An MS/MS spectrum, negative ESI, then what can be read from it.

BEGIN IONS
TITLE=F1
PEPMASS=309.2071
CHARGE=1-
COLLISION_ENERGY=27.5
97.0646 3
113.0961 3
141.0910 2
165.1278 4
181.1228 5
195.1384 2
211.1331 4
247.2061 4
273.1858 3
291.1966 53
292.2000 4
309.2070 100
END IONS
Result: Fragment formulas: 291.1966 C18H27O3-, 181.1228 C11H17O2-. Ion formula C18H29O4-; adduct and structure open.
